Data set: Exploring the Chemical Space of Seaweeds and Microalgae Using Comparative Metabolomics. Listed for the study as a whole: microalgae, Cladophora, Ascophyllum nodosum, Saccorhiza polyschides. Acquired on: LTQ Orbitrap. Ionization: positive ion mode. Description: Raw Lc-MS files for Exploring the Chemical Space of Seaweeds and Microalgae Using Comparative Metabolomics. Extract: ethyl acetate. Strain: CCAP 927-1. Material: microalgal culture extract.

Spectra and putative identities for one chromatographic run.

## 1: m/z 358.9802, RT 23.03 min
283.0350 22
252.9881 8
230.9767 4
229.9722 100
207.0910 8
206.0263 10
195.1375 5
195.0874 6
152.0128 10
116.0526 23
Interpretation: Not annotated.

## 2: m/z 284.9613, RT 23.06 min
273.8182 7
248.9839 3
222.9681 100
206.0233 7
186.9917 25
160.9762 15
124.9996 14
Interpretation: Neutral formula C6H12Cl3O4P ([M+H]+); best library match Tris(2-chloroethyl) phosphate, SMILES O=P(OCCCl)(OCCCl)OCCCl. Class: Organic phosphoric acids and derivatives.
Assigned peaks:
- 248.9839 C6H12Cl2O4P+ loss of HCl

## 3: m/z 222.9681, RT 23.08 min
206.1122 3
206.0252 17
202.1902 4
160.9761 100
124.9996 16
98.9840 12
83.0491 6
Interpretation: Ion formula C4H10Cl2O4P+; adduct and structure open. Possibly formed in the source. Confidence 0.95.

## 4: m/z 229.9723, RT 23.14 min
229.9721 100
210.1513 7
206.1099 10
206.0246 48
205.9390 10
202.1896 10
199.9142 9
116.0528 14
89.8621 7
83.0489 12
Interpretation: No annotation.

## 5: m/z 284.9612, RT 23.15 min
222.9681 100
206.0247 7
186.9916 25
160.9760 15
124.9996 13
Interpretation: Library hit: Tris(2-chloroethyl) phosphate; C6H12Cl3O4P; [M+H]+; O=P(OCCCl)(OCCCl)OCCCl. Belongs to Organic acids and derivatives > Organic phosphoric acids and derivatives.

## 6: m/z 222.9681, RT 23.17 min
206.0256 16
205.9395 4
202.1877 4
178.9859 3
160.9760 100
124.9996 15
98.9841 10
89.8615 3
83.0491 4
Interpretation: Ion formula C4H10Cl2O4P+; adduct and structure open. Possibly formed in the source. Confidence 0.95.

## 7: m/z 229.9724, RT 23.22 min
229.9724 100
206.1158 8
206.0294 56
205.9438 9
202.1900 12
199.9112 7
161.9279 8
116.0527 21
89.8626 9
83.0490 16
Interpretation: Not annotated.

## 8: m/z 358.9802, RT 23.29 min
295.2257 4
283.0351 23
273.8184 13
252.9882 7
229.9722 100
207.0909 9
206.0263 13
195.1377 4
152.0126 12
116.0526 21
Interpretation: No annotation.

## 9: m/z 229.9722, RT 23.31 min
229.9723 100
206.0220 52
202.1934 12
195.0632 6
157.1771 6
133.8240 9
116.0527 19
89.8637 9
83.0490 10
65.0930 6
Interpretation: No annotation.

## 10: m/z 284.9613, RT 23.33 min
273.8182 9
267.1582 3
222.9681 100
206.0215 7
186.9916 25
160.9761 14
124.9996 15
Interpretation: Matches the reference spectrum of Tris(2-chloroethyl) phosphate. Formula C6H12Cl3O4P, ion [M+H]+, structure O=P(OCCCl)(OCCCl)OCCCl. Class: Organic phosphoric acids and derivatives.

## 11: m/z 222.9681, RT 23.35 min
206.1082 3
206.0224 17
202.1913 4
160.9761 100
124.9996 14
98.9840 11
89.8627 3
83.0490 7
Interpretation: Ion formula C4H10Cl2O4P+; adduct and structure open. Possibly formed in the source. Confidence 0.95.

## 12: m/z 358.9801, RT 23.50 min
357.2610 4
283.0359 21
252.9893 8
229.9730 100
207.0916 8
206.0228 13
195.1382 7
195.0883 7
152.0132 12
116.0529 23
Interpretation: Not annotated.

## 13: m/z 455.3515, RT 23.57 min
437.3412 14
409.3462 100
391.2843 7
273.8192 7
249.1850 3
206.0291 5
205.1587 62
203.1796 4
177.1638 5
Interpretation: Ion formula C30H47O3+; adduct and structure open. Likely class: Prenol lipids. Confidence 1.00.
Assigned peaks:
- 437.3412 C30H45O2+ loss of H2O
- 409.3462 C29H45O+ loss of CH2O2
- 205.1587 C14H21O+
- 203.1796 C15H23+
- 177.1638 C13H21+

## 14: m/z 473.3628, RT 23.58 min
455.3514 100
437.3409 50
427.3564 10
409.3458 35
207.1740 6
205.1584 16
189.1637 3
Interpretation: Ion C30H49O4+, likely [M+H]+ of C30H48O4; structure open. Confidence 0.89.
Assigned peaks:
- 455.3514 C30H47O3+ loss of H2O
- 437.3409 C30H45O2+ loss of 2 H2O
- 427.3564 C29H47O2+ loss of CH2O2
- 409.3458 C29H45O+ loss of CH2O2 + H2O
- 207.1740 C14H23O+
- 205.1584 C14H21O+

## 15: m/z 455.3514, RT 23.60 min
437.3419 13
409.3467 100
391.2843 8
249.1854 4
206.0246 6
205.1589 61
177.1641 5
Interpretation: Ion formula C30H47O3+; adduct and structure open. Likely class: Prenol lipids. Confidence 1.00.
Assigned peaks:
- 437.3419 C30H45O2+ loss of H2O
- 409.3467 C29H45O+ loss of CH2O2
- 205.1589 C14H21O+
- 177.1641 C13H21+

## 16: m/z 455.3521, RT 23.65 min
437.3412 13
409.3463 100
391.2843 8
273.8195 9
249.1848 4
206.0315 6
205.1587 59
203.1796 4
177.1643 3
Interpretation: Ion formula C30H47O3+; adduct and structure open. Likely class: Prenol lipids. Confidence 1.00.
Assigned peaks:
- 437.3412 C30H45O2+ loss of H2O
- 409.3463 C29H45O+ loss of CH2O2
- 205.1587 C14H21O+
- 203.1796 C15H23+

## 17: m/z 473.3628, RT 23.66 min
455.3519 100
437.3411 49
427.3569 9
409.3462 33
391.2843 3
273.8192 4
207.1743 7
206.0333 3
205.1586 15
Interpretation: Ion C30H49O4+, likely [M+H]+ of C30H48O4; structure open. Confidence 0.89.
Assigned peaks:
- 455.3519 C30H47O3+ loss of H2O
- 437.3411 C30H45O2+ loss of 2 H2O
- 427.3569 C29H47O2+ loss of CH2O2
- 409.3462 C29H45O+ loss of CH2O2 + H2O
- 207.1743 C14H23O+
- 205.1586 C14H21O+

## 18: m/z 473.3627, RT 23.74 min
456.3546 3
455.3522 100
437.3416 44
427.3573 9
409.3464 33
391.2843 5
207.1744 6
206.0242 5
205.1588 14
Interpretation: Ion C30H49O4+, likely [M+H]+ of C30H48O4; structure open. Confidence 0.95.
Assigned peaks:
- 455.3522 C30H47O3+ loss of H2O
- 437.3416 C30H45O2+ loss of 2 H2O
- 427.3573 C29H47O2+ loss of CH2O2
- 409.3464 C29H45O+ loss of CH2O2 + H2O
- 391.2843 C24H39O4+ loss of C6H10
- 207.1744 C14H23O+
- 205.1588 C14H21O+

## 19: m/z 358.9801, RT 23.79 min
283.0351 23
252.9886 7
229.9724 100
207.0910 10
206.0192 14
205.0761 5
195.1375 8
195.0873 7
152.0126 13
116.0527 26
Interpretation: Not annotated.

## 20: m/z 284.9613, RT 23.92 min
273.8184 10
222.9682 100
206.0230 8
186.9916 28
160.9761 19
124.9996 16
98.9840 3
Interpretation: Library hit: Tris(2-chloroethyl) phosphate; C6H12Cl3O4P; [M+H]+; ClCCOP(=O)(OCCCl)OCCCl. Compound class: Organic phosphoric acids and derivatives.

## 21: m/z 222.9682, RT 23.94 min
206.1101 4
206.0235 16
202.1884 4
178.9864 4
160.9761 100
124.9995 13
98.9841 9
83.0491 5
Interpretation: Ion formula C4H10Cl2O4P+; adduct and structure open. Possibly formed in the source. Confidence 0.95.

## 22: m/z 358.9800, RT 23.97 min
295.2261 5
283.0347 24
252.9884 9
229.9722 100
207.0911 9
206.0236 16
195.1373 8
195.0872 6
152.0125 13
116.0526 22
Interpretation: Not annotated.

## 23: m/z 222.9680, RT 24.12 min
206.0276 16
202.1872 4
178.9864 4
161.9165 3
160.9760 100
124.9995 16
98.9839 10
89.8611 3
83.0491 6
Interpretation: Ion formula C4H10Cl2O4P+; adduct and structure open. Possibly formed in the source. Confidence 0.95.

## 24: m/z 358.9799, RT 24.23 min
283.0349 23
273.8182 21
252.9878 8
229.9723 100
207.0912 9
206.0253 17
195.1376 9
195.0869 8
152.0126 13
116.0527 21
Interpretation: No confident match or formula.

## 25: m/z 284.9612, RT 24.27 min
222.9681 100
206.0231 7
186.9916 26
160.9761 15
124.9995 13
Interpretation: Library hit: Tris(2-chloroethyl) phosphate; C6H12Cl3O4P; [M+H]+; O=P(OCCCl)(OCCCl)OCCCl. Stereochemistry is not determined. Belongs to Organic acids and derivatives / Organic phosphoric acids and derivatives.

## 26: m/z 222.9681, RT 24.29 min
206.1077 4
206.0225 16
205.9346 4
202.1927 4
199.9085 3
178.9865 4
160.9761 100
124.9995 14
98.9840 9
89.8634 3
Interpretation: Ion formula C4H10Cl2O4P+; adduct and structure open. Possibly formed in the source. Confidence 0.95.

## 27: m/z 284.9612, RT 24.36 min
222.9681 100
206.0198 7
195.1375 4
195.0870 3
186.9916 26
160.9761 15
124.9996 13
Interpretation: C6H12Cl3O4P, seen as [M+H]+. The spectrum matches Tris(2-chloroethyl) phosphate, O=P(OCCCl)(OCCCl)OCCCl (MSI level 2). Compound class: Organic phosphoric acids and derivatives.

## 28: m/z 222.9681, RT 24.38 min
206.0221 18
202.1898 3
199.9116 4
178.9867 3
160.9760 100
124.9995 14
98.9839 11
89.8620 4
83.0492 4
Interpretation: Ion formula C4H10Cl2O4P+; adduct and structure open. Possibly formed in the source. Confidence 0.95.

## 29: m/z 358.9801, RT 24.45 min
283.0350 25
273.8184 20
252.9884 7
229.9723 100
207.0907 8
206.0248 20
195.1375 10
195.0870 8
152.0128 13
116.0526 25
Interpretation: No annotation.

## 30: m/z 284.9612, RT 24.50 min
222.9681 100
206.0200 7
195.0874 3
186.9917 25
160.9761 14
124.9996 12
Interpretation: Putatively Tris(2-chloroethyl) phosphate (C6H12Cl3O4P, [M+H]+): O=P(OCCCl)(OCCCl)OCCCl. Class: Organic acids and derivatives / Organic phosphoric acids and derivatives.
